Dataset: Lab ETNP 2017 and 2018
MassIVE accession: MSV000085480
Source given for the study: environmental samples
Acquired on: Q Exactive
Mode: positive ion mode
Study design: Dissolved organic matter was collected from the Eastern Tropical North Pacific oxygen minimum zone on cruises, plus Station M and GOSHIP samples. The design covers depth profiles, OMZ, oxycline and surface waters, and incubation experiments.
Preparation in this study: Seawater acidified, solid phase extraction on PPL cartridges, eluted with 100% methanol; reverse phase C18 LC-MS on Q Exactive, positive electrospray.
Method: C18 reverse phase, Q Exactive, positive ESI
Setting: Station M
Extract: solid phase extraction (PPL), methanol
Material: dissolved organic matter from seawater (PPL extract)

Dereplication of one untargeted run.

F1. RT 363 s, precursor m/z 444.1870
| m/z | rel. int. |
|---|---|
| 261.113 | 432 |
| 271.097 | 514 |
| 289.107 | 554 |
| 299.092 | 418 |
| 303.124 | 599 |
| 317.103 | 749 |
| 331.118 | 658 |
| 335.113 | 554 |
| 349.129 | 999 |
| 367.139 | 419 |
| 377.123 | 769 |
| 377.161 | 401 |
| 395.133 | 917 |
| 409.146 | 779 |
Ion C20H30NO10+, likely [M+NH4]+ of C20H26O10; structure open.
Peak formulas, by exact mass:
- 261.113 = C15H17O4+ (C5H13NO6 lost)
- 299.092 = C17H15O5+ (C3H15NO5 lost)
- 303.124 = C17H19O5+ (C3H11NO5 lost)
- 317.103 = C17H17O6+ (C3H13NO4 lost)
- 331.118 = C18H19O6+ (C2H11NO4 lost)
- 335.113 = C17H19O7+ (C3H11NO3 lost)
- 349.129 = C18H21O7+ (C2H9NO3 lost)
- 367.139 = C18H23O8+ (C2H7NO2 lost)
- 377.123 = C19H21O8+ (CH9NO2 lost)

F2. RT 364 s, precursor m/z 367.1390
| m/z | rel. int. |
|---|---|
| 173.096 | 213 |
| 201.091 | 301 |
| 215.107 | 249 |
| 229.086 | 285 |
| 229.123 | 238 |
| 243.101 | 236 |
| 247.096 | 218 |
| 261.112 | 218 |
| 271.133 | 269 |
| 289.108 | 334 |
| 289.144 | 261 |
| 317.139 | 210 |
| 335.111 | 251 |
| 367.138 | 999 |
Ion formula C18H23O8+; adduct and structure open.
Peak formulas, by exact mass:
- 173.096 = C12H13O+ (C6H10O7 lost)
- 201.091 = C13H13O2+ (C5H10O6 lost)
- 215.107 = C14H15O2+ (C4H8O6 lost)
- 229.086 = C14H13O3+ (C4H10O5 lost)
- 229.123 = C15H17O2+ (C3H6O6 lost)
- 243.101 = C15H15O3+ (C3H8O5 lost)
- 261.112 = C15H17O4+ (C3H6O4 lost)
- 271.133 = C17H19O3+ (CH4O5 lost)
- 289.108 = C16H17O5+ (C2H6O3 lost)
- 289.144 = C17H21O4+ (CH2O4 lost)
- 367.138 = precursor

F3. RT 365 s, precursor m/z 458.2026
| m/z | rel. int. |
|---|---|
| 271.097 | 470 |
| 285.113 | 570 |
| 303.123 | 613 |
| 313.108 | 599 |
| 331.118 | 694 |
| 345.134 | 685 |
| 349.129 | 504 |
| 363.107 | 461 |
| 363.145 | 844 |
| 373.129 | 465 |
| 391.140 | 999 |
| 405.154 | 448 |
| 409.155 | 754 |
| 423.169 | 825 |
Ion C21H32NO10+, likely [M+NH4]+ of C21H28O10; structure open.
Peak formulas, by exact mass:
- 313.108 = C18H17O5+ (C3H15NO5 lost)
- 331.118 = C18H19O6+ (C3H13NO4 lost)
- 345.134 = C19H21O6+ (C2H11NO4 lost)
- 349.129 = C18H21O7+ (C3H11NO3 lost)
- 363.107 = C18H19O8+ (C3H13NO2 lost)
- 363.145 = C19H23O7+ (C2H9NO3 lost)
- 373.129 = C20H21O7+ (CH11NO3 lost)
- 391.140 = C20H23O8+ (CH9NO2 lost)
- 405.154 = C21H25O8+ (2 H2O + NH3 lost)

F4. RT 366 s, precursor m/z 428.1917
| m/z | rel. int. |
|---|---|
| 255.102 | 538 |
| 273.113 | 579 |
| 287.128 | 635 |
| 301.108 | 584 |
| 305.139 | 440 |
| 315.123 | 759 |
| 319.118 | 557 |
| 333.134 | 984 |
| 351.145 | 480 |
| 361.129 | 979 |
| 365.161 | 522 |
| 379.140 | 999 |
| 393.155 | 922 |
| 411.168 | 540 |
Ion C20H30NO9+, likely [M+NH4]+ of C20H26O9; structure open.
Peak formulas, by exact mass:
- 287.128 = C17H19O4+ (C3H11NO5 lost)
- 301.108 = C17H17O5+ (C3H13NO4 lost)
- 305.139 = C17H21O5+ (C3H9NO4 lost)
- 315.123 = C18H19O5+ (C2H11NO4 lost)
- 319.118 = C17H19O6+ (C3H11NO3 lost)
- 333.134 = C18H21O6+ (C2H9NO3 lost)
- 351.145 = C18H23O7+ (C2H7NO2 lost)
- 361.129 = C19H21O7+ (CH9NO2 lost)
- 365.161 = C19H25O7+ (CH5NO2 lost)
- 379.140 = C19H23O8+ (CH7NO lost)
- 393.155 = C20H25O8+ (H2O + NH3 lost)

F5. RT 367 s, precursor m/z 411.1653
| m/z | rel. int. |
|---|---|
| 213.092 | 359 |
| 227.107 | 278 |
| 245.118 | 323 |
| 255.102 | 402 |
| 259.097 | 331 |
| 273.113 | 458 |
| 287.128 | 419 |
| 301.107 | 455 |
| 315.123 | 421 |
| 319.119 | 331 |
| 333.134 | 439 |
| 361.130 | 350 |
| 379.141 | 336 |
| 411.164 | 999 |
Ion formula C20H27O9+; adduct and structure open.
Peak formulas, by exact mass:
- 213.092 = C14H13O2+ (C6H14O7 lost)
- 227.107 = C15H15O2+ (C5H12O7 lost)
- 245.118 = C15H17O3+ (C5H10O6 lost)
- 259.097 = C15H15O4+ (C5H12O5 lost)
- 273.113 = C16H17O4+ (C4H10O5 lost)
- 287.128 = C17H19O4+ (C3H8O5 lost)
- 301.107 = C17H17O5+ (C3H10O4 lost)
- 315.123 = C18H19O5+ (C2H8O4 lost)
- 333.134 = C18H21O6+ (C2H6O3 lost)
- 361.130 = C19H21O7+ (CH6O2 lost)
- 411.164 = precursor

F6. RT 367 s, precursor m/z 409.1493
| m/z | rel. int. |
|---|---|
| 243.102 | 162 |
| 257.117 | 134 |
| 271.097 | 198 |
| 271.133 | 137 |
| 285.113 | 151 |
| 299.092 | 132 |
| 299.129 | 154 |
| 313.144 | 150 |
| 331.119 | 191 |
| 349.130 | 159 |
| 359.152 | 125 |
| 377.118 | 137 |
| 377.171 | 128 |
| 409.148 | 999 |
Ion C20H25O9+, likely [M+H]+ of C20H24O9; structure open.
Peak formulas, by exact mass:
- 243.102 = C15H15O3+ (C5H10O6 lost)
- 257.117 = C16H17O3+ (C4H8O6 lost)
- 271.097 = C16H15O4+ (C4H10O5 lost)
- 271.133 = C17H19O3+ (C3H6O6 lost)
- 285.113 = C17H17O4+ (C3H8O5 lost)
- 299.092 = C17H15O5+ (C3H10O4 lost)
- 299.129 = C18H19O4+ (C2H6O5 lost)
- 313.144 = C19H21O4+ (CH4O5 lost)
- 331.119 = C18H19O6+ (C2H6O3 lost)
- 409.148 = precursor

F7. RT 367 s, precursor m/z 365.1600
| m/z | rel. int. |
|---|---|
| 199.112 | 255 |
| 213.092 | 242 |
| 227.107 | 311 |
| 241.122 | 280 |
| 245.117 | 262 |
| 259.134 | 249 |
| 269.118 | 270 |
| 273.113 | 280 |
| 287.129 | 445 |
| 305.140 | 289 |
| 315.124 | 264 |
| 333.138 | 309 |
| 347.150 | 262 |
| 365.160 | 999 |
Ion C19H25O7+, likely [M+H]+ of C19H24O7; structure open.
Peak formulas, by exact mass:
- 199.112 = C14H15O+ (C5H10O6 lost)
- 213.092 = C14H13O2+ (C5H12O5 lost)
- 227.107 = C15H15O2+ (C4H10O5 lost)
- 241.122 = C16H17O2+ (C3H8O5 lost)
- 245.117 = C15H17O3+ (C4H8O4 lost)
- 259.134 = C16H19O3+ (C3H6O4 lost)
- 269.118 = C17H17O3+ (C2H8O4 lost)
- 273.113 = C16H17O4+ (C3H8O3 lost)
- 287.129 = C17H19O4+ (C2H6O3 lost)
- 315.124 = C18H19O5+ (CH6O2 lost)
- 347.150 = C19H23O6+ (H2O lost)
- 365.160 = precursor

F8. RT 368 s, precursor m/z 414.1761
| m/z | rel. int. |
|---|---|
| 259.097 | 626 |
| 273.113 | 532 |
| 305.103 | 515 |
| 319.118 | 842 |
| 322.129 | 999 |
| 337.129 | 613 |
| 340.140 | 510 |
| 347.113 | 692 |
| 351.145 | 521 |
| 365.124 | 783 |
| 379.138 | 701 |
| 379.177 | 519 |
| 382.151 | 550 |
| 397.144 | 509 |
Ion formula C19H28NO9+; adduct and structure open.
Peak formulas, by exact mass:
- 273.113 = C16H17O4+ (C3H11NO5 lost)
- 305.103 = C16H17O6+ (C3H11NO3 lost)
- 319.118 = C17H19O6+ (C2H9NO3 lost)
- 322.129 = C16H20NO6+ (C3H8O3 lost)
- 337.129 = C17H21O7+ (C2H7NO2 lost)
- 340.140 = C16H22NO7+ (C3H6O2 lost)
- 347.113 = C18H19O7+ (CH9NO2 lost)
- 351.145 = C18H23O7+ (CH5NO2 lost)
- 365.124 = C18H21O8+ (CH7NO lost)
- 379.138 = C19H23O8+ (H2O + NH3 lost)

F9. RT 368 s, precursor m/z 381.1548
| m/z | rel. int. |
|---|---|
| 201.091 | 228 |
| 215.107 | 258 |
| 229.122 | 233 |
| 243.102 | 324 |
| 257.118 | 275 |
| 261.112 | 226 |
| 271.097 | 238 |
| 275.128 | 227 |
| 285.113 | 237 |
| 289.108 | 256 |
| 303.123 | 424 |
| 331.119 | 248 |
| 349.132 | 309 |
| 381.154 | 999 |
Ion C19H25O8+, likely [M+H]+ of C19H24O8; structure open.
Peak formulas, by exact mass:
- 201.091 = C13H13O2+ (C6H12O6 lost)
- 215.107 = C14H15O2+ (C5H10O6 lost)
- 229.122 = C15H17O2+ (C4H8O6 lost)
- 243.102 = C15H15O3+ (C4H10O5 lost)
- 257.118 = C16H17O3+ (C3H8O5 lost)
- 261.112 = C15H17O4+ (C4H8O4 lost)
- 271.097 = C16H15O4+ (C3H10O4 lost)
- 275.128 = C16H19O4+ (C3H6O4 lost)
- 285.113 = C17H17O4+ (C2H8O4 lost)
- 289.108 = C16H17O5+ (C3H8O3 lost)
- 303.123 = C17H19O5+ (C2H6O3 lost)
- 331.119 = C18H19O6+ (CH6O2 lost)
- 381.154 = precursor

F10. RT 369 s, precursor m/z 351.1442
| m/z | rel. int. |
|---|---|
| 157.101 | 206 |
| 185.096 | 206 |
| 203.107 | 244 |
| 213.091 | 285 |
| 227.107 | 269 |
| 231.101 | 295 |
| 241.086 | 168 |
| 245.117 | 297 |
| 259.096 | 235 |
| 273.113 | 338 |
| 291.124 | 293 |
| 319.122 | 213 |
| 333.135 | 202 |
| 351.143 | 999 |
Ion formula C18H23O7+; adduct and structure open.
Peak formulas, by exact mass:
- 157.101 = C12H13+ (C6H10O7 lost)
- 185.096 = C13H13O+ (C5H10O6 lost)
- 203.107 = C13H15O2+ (C5H8O5 lost)
- 213.091 = C14H13O2+ (C4H10O5 lost)
- 227.107 = C15H15O2+ (C3H8O5 lost)
- 231.101 = C14H15O3+ (C4H8O4 lost)
- 241.086 = C15H13O3+ (C3H10O4 lost)
- 245.117 = C15H17O3+ (C3H6O4 lost)
- 259.096 = C15H15O4+ (C3H8O3 lost)
- 273.113 = C16H17O4+ (C2H6O3 lost)
- 291.124 = C16H19O5+ (C2H4O2 lost)
- 333.135 = C18H21O6+ (H2O lost)
- 351.143 = precursor

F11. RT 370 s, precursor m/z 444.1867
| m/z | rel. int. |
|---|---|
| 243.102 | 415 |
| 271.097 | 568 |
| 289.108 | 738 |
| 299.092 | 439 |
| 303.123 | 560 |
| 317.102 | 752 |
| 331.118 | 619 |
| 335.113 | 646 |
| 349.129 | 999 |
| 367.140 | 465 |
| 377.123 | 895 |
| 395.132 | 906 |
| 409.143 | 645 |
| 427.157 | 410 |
Ion C20H30NO10+, likely [M+NH4]+ of C20H26O10; structure open.
Peak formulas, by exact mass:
- 243.102 = C15H15O3+
- 299.092 = C17H15O5+ (C3H15NO5 lost)
- 303.123 = C17H19O5+ (C3H11NO5 lost)
- 317.102 = C17H17O6+ (C3H13NO4 lost)
- 331.118 = C18H19O6+ (C2H11NO4 lost)
- 335.113 = C17H19O7+ (C3H11NO3 lost)
- 349.129 = C18H21O7+ (C2H9NO3 lost)
- 367.140 = C18H23O8+ (C2H7NO2 lost)
- 377.123 = C19H21O8+ (CH9NO2 lost)

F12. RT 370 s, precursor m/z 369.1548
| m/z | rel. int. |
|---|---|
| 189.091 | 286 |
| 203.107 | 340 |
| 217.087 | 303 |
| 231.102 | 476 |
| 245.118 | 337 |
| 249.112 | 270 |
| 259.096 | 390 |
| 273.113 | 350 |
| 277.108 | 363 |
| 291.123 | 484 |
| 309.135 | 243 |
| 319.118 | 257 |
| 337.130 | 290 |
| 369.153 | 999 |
Ion C18H25O8+, likely [M+H]+ of C18H24O8; structure open.
Peak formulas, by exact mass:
- 189.091 = C12H13O2+ (C6H12O6 lost)
- 203.107 = C13H15O2+ (C5H10O6 lost)
- 217.087 = C13H13O3+ (C5H12O5 lost)
- 231.102 = C14H15O3+ (C4H10O5 lost)
- 245.118 = C15H17O3+ (C3H8O5 lost)
- 249.112 = C14H17O4+ (C4H8O4 lost)
- 259.096 = C15H15O4+ (C3H10O4 lost)
- 273.113 = C16H17O4+ (C2H8O4 lost)
- 277.108 = C15H17O5+ (C3H8O3 lost)
- 291.123 = C16H19O5+ (C2H6O3 lost)
- 319.118 = C17H19O6+ (CH6O2 lost)
- 369.153 = precursor

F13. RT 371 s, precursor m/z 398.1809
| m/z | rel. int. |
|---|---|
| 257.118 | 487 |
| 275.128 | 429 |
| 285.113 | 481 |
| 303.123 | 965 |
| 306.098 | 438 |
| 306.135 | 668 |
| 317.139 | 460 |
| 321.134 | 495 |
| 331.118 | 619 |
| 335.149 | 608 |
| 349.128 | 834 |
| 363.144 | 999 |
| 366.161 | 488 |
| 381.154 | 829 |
Ion formula C19H28NO8+; adduct and structure open.
Peak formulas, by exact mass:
- 257.118 = C16H17O3+ (C3H11NO5 lost)
- 275.128 = C16H19O4+ (C3H9NO4 lost)
- 285.113 = C17H17O4+ (C2H11NO4 lost)
- 303.123 = C17H19O5+ (C2H9NO3 lost)
- 317.139 = C18H21O5+ (CH7NO3 lost)
- 321.134 = C17H21O6+ (C2H7NO2 lost)
- 331.118 = C18H19O6+ (CH9NO2 lost)
- 335.149 = C18H23O6+ (CH5NO2 lost)
- 349.128 = C18H21O7+ (CH7NO lost)
- 363.144 = C19H23O7+ (H2O + NH3 lost)
- 381.154 = C19H25O8+ (NH3 lost)

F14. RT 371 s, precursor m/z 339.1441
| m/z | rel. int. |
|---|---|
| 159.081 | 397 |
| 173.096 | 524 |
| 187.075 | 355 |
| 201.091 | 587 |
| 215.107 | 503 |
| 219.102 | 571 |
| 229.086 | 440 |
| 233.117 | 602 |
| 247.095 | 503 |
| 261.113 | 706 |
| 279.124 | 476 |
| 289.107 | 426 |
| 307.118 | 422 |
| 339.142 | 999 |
Ion C17H23O7+, likely [M+H]+ of C17H22O7; structure open.
Peak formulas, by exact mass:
- 159.081 = C11H11O+ (C6H12O6 lost)
- 173.096 = C12H13O+ (C5H10O6 lost)
- 187.075 = C12H11O2+ (C5H12O5 lost)
- 201.091 = C13H13O2+ (C4H10O5 lost)
- 215.107 = C14H15O2+ (C3H8O5 lost)
- 219.102 = C13H15O3+ (C4H8O4 lost)
- 229.086 = C14H13O3+ (C3H10O4 lost)
- 233.117 = C14H17O3+ (C3H6O4 lost)
- 261.113 = C15H17O4+ (C2H6O3 lost)
- 289.107 = C16H17O5+ (CH6O2 lost)
- 307.118 = C16H19O6+ (CH4O lost)
- 339.142 = precursor

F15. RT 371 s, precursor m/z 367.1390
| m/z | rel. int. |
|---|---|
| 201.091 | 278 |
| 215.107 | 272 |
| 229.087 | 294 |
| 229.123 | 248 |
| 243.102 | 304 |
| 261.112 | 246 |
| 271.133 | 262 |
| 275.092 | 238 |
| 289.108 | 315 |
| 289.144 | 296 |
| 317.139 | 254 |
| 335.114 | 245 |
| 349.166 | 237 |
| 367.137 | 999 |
Ion formula C18H23O8+; adduct and structure open.
Peak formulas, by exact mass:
- 201.091 = C13H13O2+ (C5H10O6 lost)
- 215.107 = C14H15O2+ (C4H8O6 lost)
- 229.087 = C14H13O3+ (C4H10O5 lost)
- 229.123 = C15H17O2+ (C3H6O6 lost)
- 243.102 = C15H15O3+ (C3H8O5 lost)
- 261.112 = C15H17O4+ (C3H6O4 lost)
- 271.133 = C17H19O3+ (CH4O5 lost)
- 275.092 = C15H15O5+ (C3H8O3 lost)
- 289.108 = C16H17O5+ (C2H6O3 lost)
- 289.144 = C17H21O4+ (CH2O4 lost)
- 367.137 = precursor

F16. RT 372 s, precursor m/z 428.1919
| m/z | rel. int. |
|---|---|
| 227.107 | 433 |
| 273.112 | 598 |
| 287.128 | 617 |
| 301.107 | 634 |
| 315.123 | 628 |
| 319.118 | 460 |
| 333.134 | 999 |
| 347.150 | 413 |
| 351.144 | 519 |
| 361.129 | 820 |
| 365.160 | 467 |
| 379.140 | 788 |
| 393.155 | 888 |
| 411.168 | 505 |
Ion C20H30NO9+, likely [M+NH4]+ of C20H26O9; structure open.
Peak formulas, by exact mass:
- 227.107 = C15H15O2+
- 287.128 = C17H19O4+ (C3H11NO5 lost)
- 301.107 = C17H17O5+ (C3H13NO4 lost)
- 315.123 = C18H19O5+ (C2H11NO4 lost)
- 319.118 = C17H19O6+ (C3H11NO3 lost)
- 333.134 = C18H21O6+ (C2H9NO3 lost)
- 347.150 = C19H23O6+ (CH7NO3 lost)
- 351.144 = C18H23O7+ (C2H7NO2 lost)
- 361.129 = C19H21O7+ (CH9NO2 lost)
- 365.160 = C19H25O7+ (CH5NO2 lost)
- 379.140 = C19H23O8+ (CH7NO lost)
- 393.155 = C20H25O8+ (H2O + NH3 lost)

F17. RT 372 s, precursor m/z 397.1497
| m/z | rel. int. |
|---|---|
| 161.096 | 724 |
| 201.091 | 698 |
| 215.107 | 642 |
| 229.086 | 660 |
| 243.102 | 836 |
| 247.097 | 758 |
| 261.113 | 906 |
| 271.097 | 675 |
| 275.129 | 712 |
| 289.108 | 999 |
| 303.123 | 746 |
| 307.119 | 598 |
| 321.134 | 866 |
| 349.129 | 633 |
Ion formula C19H25O9+; adduct and structure open.
Peak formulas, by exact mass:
- 161.096 = C11H13O+
- 201.091 = C13H13O2+ (C6H12O7 lost)
- 215.107 = C14H15O2+ (C5H10O7 lost)
- 229.086 = C14H13O3+ (C5H12O6 lost)
- 243.102 = C15H15O3+ (C4H10O6 lost)
- 247.097 = C14H15O4+ (C5H10O5 lost)
- 261.113 = C15H17O4+ (C4H8O5 lost)
- 271.097 = C16H15O4+ (C3H10O5 lost)
- 275.129 = C16H19O4+ (C3H6O5 lost)
- 289.108 = C16H17O5+ (C3H8O4 lost)
- 303.123 = C17H19O5+ (C2H6O4 lost)
- 307.119 = C16H19O6+ (C3H6O3 lost)
- 321.134 = C17H21O6+ (C2H4O3 lost)
- 349.129 = C18H21O7+ (CH4O2 lost)

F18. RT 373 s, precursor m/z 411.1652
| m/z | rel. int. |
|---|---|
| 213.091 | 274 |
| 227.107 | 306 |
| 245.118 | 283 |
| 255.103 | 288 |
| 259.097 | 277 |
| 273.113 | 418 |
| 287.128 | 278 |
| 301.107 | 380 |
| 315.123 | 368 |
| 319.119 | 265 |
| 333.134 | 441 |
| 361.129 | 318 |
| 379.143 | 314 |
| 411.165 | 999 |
Ion C20H27O9+, likely [M+H]+ of C20H26O9; structure open.
Peak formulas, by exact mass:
- 213.091 = C14H13O2+ (C6H14O7 lost)
- 227.107 = C15H15O2+ (C5H12O7 lost)
- 245.118 = C15H17O3+ (C5H10O6 lost)
- 259.097 = C15H15O4+ (C5H12O5 lost)
- 273.113 = C16H17O4+ (C4H10O5 lost)
- 287.128 = C17H19O4+ (C3H8O5 lost)
- 301.107 = C17H17O5+ (C3H10O4 lost)
- 315.123 = C18H19O5+ (C2H8O4 lost)
- 333.134 = C18H21O6+ (C2H6O3 lost)
- 361.129 = C19H21O7+ (CH6O2 lost)
- 411.165 = precursor

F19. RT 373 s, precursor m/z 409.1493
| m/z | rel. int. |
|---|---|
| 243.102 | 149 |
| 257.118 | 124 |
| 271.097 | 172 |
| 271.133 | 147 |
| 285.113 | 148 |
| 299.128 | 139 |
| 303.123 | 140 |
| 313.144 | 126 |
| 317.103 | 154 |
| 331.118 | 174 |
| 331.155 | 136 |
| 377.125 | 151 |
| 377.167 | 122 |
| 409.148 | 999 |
Ion formula C20H25O9+; adduct and structure open.
Peak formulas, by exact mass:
- 243.102 = C15H15O3+ (C5H10O6 lost)
- 257.118 = C16H17O3+ (C4H8O6 lost)
- 271.097 = C16H15O4+ (C4H10O5 lost)
- 271.133 = C17H19O3+ (C3H6O6 lost)
- 285.113 = C17H17O4+ (C3H8O5 lost)
- 299.128 = C18H19O4+ (C2H6O5 lost)
- 303.123 = C17H19O5+ (C3H6O4 lost)
- 313.144 = C19H21O4+ (CH4O5 lost)
- 317.103 = C17H17O6+ (C3H8O3 lost)
- 331.118 = C18H19O6+ (C2H6O3 lost)
- 331.155 = C19H23O5+ (CH2O4 lost)
- 377.125 = C19H21O8+ (CH4O lost)
- 409.148 = precursor

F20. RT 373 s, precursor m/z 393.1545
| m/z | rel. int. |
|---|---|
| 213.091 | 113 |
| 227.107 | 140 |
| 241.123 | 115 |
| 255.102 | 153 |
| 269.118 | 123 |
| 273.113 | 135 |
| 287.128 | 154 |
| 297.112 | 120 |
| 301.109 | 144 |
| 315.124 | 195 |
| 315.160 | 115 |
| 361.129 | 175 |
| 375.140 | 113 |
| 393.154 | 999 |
Ion formula C20H25O8+; adduct and structure open.
Peak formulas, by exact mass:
- 213.091 = C14H13O2+ (C6H12O6 lost)
- 227.107 = C15H15O2+ (C5H10O6 lost)
- 241.123 = C16H17O2+ (C4H8O6 lost)
- 255.102 = C16H15O3+ (C4H10O5 lost)
- 269.118 = C17H17O3+ (C3H8O5 lost)
- 273.113 = C16H17O4+ (C4H8O4 lost)
- 287.128 = C17H19O4+ (C3H6O4 lost)
- 297.112 = C18H17O4+ (C2H8O4 lost)
- 315.124 = C18H19O5+ (C2H6O3 lost)
- 315.160 = C19H23O4+ (CH2O4 lost)
- 361.129 = C19H21O7+ (CH4O lost)
- 393.154 = precursor

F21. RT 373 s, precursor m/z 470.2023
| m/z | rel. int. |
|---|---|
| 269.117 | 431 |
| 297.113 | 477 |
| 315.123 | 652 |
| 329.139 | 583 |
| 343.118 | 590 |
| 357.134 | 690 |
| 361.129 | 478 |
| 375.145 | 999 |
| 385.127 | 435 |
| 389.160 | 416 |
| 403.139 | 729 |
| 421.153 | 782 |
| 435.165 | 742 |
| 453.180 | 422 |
Ion C22H32NO10+, likely [M+NH4]+ of C22H28O10; structure open.
Peak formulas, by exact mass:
- 329.139 = C19H21O5+ (C3H11NO5 lost)
- 343.118 = C19H19O6+ (C3H13NO4 lost)
- 357.134 = C20H21O6+ (C2H11NO4 lost)
- 361.129 = C19H21O7+ (C3H11NO3 lost)
- 375.145 = C20H23O7+ (C2H9NO3 lost)
- 389.160 = C21H25O7+ (CH7NO3 lost)
- 403.139 = C21H23O8+ (CH9NO2 lost)
- 435.165 = C22H27O9+ (H2O + NH3 lost)

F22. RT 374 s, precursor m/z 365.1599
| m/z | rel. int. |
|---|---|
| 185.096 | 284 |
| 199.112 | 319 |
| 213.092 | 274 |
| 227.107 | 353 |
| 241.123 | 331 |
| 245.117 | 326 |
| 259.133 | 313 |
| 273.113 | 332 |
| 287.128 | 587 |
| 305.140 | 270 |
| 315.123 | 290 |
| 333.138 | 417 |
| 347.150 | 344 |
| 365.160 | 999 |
Ion C19H25O7+, likely [M+H]+ of C19H24O7; structure open.
Peak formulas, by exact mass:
- 185.096 = C13H13O+ (C6H12O6 lost)
- 199.112 = C14H15O+ (C5H10O6 lost)
- 213.092 = C14H13O2+ (C5H12O5 lost)
- 227.107 = C15H15O2+ (C4H10O5 lost)
- 241.123 = C16H17O2+ (C3H8O5 lost)
- 245.117 = C15H17O3+ (C4H8O4 lost)
- 259.133 = C16H19O3+ (C3H6O4 lost)
- 273.113 = C16H17O4+ (C3H8O3 lost)
- 287.128 = C17H19O4+ (C2H6O3 lost)
- 315.123 = C18H19O5+ (CH6O2 lost)
- 347.150 = C19H23O6+ (H2O lost)
- 365.160 = precursor

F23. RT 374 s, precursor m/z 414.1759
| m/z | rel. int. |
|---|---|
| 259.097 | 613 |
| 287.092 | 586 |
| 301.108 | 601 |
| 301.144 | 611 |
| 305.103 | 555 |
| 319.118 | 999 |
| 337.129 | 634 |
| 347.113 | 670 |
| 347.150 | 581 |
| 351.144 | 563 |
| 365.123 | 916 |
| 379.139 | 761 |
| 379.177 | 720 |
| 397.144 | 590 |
Ion formula C19H28NO9+; adduct and structure open.
Peak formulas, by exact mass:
- 287.092 = C16H15O5+ (C3H13NO4 lost)
- 301.108 = C17H17O5+ (C2H11NO4 lost)
- 301.144 = C18H21O4+ (CH7NO5 lost)
- 305.103 = C16H17O6+ (C3H11NO3 lost)
- 319.118 = C17H19O6+ (C2H9NO3 lost)
- 337.129 = C17H21O7+ (C2H7NO2 lost)
- 347.113 = C18H19O7+ (CH9NO2 lost)
- 351.144 = C18H23O7+ (CH5NO2 lost)
- 365.123 = C18H21O8+ (CH7NO lost)
- 379.139 = C19H23O8+ (H2O + NH3 lost)

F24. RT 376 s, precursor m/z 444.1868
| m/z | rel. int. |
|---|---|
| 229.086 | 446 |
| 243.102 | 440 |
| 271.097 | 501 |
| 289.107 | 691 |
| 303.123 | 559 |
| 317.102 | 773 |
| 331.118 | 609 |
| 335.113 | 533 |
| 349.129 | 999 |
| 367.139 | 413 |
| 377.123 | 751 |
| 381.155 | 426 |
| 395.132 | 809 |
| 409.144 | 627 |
Ion C20H30NO10+, likely [M+NH4]+ of C20H26O10; structure open.
Peak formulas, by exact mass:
- 229.086 = C14H13O3+
- 243.102 = C15H15O3+
- 303.123 = C17H19O5+ (C3H11NO5 lost)
- 317.102 = C17H17O6+ (C3H13NO4 lost)
- 331.118 = C18H19O6+ (C2H11NO4 lost)
- 335.113 = C17H19O7+ (C3H11NO3 lost)
- 349.129 = C18H21O7+ (C2H9NO3 lost)
- 367.139 = C18H23O8+ (C2H7NO2 lost)
- 377.123 = C19H21O8+ (CH9NO2 lost)
- 381.155 = C19H25O8+ (CH5NO2 lost)

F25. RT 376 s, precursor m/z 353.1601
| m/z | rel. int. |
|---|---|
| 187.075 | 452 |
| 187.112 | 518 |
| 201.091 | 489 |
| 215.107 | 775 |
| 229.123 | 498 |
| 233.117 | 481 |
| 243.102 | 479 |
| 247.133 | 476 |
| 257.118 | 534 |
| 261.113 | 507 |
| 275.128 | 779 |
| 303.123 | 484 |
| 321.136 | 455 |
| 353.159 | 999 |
Ion C18H25O7+, likely [M+H]+ of C18H24O7; structure open.
Peak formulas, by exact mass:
- 187.075 = C12H11O2+ (C6H14O5 lost)
- 187.112 = C13H15O+ (C5H10O6 lost)
- 201.091 = C13H13O2+ (C5H12O5 lost)
- 215.107 = C14H15O2+ (C4H10O5 lost)
- 229.123 = C15H17O2+ (C3H8O5 lost)
- 233.117 = C14H17O3+ (C4H8O4 lost)
- 243.102 = C15H15O3+ (C3H10O4 lost)
- 247.133 = C15H19O3+ (C3H6O4 lost)
- 257.118 = C16H17O3+ (C2H8O4 lost)
- 261.113 = C15H17O4+ (C3H8O3 lost)
- 275.128 = C16H19O4+ (C2H6O3 lost)
- 303.123 = C17H19O5+ (CH6O2 lost)
- 353.159 = precursor

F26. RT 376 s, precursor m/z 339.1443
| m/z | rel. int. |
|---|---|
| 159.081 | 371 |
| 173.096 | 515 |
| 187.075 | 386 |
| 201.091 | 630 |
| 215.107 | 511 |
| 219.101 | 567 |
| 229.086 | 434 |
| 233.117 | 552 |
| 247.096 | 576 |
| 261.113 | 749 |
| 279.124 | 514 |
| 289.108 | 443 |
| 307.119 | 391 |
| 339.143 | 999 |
Ion C17H23O7+, likely [M+H]+ of C17H22O7; structure open.
Peak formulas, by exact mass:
- 159.081 = C11H11O+ (C6H12O6 lost)
- 173.096 = C12H13O+ (C5H10O6 lost)
- 187.075 = C12H11O2+ (C5H12O5 lost)
- 201.091 = C13H13O2+ (C4H10O5 lost)
- 215.107 = C14H15O2+ (C3H8O5 lost)
- 219.101 = C13H15O3+ (C4H8O4 lost)
- 229.086 = C14H13O3+ (C3H10O4 lost)
- 233.117 = C14H17O3+ (C3H6O4 lost)
- 247.096 = C14H15O4+ (C3H8O3 lost)
- 261.113 = C15H17O4+ (C2H6O3 lost)
- 279.124 = C15H19O5+ (C2H4O2 lost)
- 289.108 = C16H17O5+ (CH6O2 lost)
- 339.143 = precursor

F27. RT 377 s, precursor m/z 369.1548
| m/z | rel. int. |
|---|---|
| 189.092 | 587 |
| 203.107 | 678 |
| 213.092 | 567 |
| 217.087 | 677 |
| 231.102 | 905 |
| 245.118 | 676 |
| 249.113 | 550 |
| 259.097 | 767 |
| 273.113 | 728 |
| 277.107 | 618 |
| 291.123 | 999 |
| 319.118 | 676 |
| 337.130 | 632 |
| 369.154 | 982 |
Ion C18H25O8+, likely [M+H]+ of C18H24O8; structure open.
Peak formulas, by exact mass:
- 189.092 = C12H13O2+ (C6H12O6 lost)
- 203.107 = C13H15O2+ (C5H10O6 lost)
- 217.087 = C13H13O3+ (C5H12O5 lost)
- 231.102 = C14H15O3+ (C4H10O5 lost)
- 245.118 = C15H17O3+ (C3H8O5 lost)
- 249.113 = C14H17O4+ (C4H8O4 lost)
- 259.097 = C15H15O4+ (C3H10O4 lost)
- 273.113 = C16H17O4+ (C2H8O4 lost)
- 277.107 = C15H17O5+ (C3H8O3 lost)
- 291.123 = C16H19O5+ (C2H6O3 lost)
- 319.118 = C17H19O6+ (CH6O2 lost)
- 369.154 = precursor

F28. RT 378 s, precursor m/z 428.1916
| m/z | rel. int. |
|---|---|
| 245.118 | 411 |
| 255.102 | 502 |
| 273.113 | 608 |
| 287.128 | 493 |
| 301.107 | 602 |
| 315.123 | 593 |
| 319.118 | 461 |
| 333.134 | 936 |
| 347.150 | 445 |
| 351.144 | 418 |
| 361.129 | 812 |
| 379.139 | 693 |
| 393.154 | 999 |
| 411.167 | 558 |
Ion C20H30NO9+, likely [M+NH4]+ of C20H26O9; structure open.
Peak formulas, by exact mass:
- 245.118 = C15H17O3+ (C5H13NO6 lost)
- 287.128 = C17H19O4+ (C3H11NO5 lost)
- 301.107 = C17H17O5+ (C3H13NO4 lost)
- 315.123 = C18H19O5+ (C2H11NO4 lost)
- 319.118 = C17H19O6+ (C3H11NO3 lost)
- 333.134 = C18H21O6+ (C2H9NO3 lost)
- 347.150 = C19H23O6+ (CH7NO3 lost)
- 351.144 = C18H23O7+ (C2H7NO2 lost)
- 361.129 = C19H21O7+ (CH9NO2 lost)
- 379.139 = C19H23O8+ (CH7NO lost)
- 393.154 = C20H25O8+ (H2O + NH3 lost)

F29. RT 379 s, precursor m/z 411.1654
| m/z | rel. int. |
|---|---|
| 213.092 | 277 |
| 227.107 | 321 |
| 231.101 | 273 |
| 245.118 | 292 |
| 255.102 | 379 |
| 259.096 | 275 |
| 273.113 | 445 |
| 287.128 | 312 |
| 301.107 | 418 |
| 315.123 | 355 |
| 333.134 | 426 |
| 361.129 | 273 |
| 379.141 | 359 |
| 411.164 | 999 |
Ion formula C20H27O9+; adduct and structure open.
Peak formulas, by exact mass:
- 213.092 = C14H13O2+ (C6H14O7 lost)
- 227.107 = C15H15O2+ (C5H12O7 lost)
- 231.101 = C14H15O3+ (C6H12O6 lost)
- 245.118 = C15H17O3+ (C5H10O6 lost)
- 259.096 = C15H15O4+ (C5H12O5 lost)
- 273.113 = C16H17O4+ (C4H10O5 lost)
- 287.128 = C17H19O4+ (C3H8O5 lost)
- 301.107 = C17H17O5+ (C3H10O4 lost)
- 315.123 = C18H19O5+ (C2H8O4 lost)
- 333.134 = C18H21O6+ (C2H6O3 lost)
- 361.129 = C19H21O7+ (CH6O2 lost)
- 411.164 = precursor

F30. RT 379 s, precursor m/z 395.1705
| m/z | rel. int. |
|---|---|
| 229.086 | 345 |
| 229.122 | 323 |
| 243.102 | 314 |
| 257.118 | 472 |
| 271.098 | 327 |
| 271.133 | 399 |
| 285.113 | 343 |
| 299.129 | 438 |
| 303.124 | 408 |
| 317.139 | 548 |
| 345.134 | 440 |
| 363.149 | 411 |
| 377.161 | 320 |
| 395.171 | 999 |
Ion C20H27O8+, likely [M+H]+ of C20H26O8; structure open.
Peak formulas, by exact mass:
- 229.086 = C14H13O3+ (C6H14O5 lost)
- 229.122 = C15H17O2+ (C5H10O6 lost)
- 243.102 = C15H15O3+ (C5H12O5 lost)
- 257.118 = C16H17O3+ (C4H10O5 lost)
- 271.133 = C17H19O3+ (C3H8O5 lost)
- 285.113 = C17H17O4+ (C3H10O4 lost)
- 299.129 = C18H19O4+ (C2H8O4 lost)
- 303.124 = C17H19O5+ (C3H8O3 lost)
- 317.139 = C18H21O5+ (C2H6O3 lost)
- 345.134 = C19H21O6+ (CH6O2 lost)
- 377.161 = C20H25O7+ (H2O lost)
- 395.171 = precursor

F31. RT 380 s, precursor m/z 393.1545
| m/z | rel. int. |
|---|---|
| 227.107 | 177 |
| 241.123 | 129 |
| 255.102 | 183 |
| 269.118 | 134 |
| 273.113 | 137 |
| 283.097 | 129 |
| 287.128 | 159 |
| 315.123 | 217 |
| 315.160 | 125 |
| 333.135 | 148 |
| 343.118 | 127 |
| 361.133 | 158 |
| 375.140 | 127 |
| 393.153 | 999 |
Ion formula C20H25O8+; adduct and structure open.
Peak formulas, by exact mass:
- 227.107 = C15H15O2+ (C5H10O6 lost)
- 241.123 = C16H17O2+ (C4H8O6 lost)
- 255.102 = C16H15O3+ (C4H10O5 lost)
- 269.118 = C17H17O3+ (C3H8O5 lost)
- 273.113 = C16H17O4+ (C4H8O4 lost)
- 283.097 = C17H15O4+ (C3H10O4 lost)
- 287.128 = C17H19O4+ (C3H6O4 lost)
- 315.123 = C18H19O5+ (C2H6O3 lost)
- 315.160 = C19H23O4+ (CH2O4 lost)
- 343.118 = C19H19O6+ (CH6O2 lost)
- 393.153 = precursor

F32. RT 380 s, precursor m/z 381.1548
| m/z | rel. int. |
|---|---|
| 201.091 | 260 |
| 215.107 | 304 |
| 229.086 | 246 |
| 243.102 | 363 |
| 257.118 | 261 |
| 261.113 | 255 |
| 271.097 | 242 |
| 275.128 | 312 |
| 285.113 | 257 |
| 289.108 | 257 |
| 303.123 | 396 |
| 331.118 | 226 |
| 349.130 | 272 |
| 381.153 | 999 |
Ion formula C19H25O8+; adduct and structure open.
Peak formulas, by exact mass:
- 201.091 = C13H13O2+ (C6H12O6 lost)
- 215.107 = C14H15O2+ (C5H10O6 lost)
- 229.086 = C14H13O3+ (C5H12O5 lost)
- 243.102 = C15H15O3+ (C4H10O5 lost)
- 257.118 = C16H17O3+ (C3H8O5 lost)
- 261.113 = C15H17O4+ (C4H8O4 lost)
- 271.097 = C16H15O4+ (C3H10O4 lost)
- 275.128 = C16H19O4+ (C3H6O4 lost)
- 285.113 = C17H17O4+ (C2H8O4 lost)
- 289.108 = C16H17O5+ (C3H8O3 lost)
- 303.123 = C17H19O5+ (C2H6O3 lost)
- 331.118 = C18H19O6+ (CH6O2 lost)
- 349.130 = C18H21O7+ (CH4O lost)
- 381.153 = precursor

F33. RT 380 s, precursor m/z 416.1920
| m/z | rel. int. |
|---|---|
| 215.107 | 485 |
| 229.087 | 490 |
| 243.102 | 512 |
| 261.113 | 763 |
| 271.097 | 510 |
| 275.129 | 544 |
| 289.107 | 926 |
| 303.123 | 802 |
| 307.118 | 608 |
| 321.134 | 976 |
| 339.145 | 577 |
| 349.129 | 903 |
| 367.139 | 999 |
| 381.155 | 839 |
Ion C19H30NO9+, likely [M+NH4]+ of C19H26O9; structure open.
Peak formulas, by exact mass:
- 215.107 = C14H15O2+
- 271.097 = C16H15O4+ (C3H15NO5 lost)
- 275.129 = C16H19O4+ (C3H11NO5 lost)
- 289.107 = C16H17O5+ (C3H13NO4 lost)
- 303.123 = C17H19O5+ (C2H11NO4 lost)
- 307.118 = C16H19O6+ (C3H11NO3 lost)
- 321.134 = C17H21O6+ (C2H9NO3 lost)
- 339.145 = C17H23O7+ (C2H7NO2 lost)
- 349.129 = C18H21O7+ (CH9NO2 lost)
- 367.139 = C18H23O8+ (CH7NO lost)
- 381.155 = C19H25O8+ (H2O + NH3 lost)
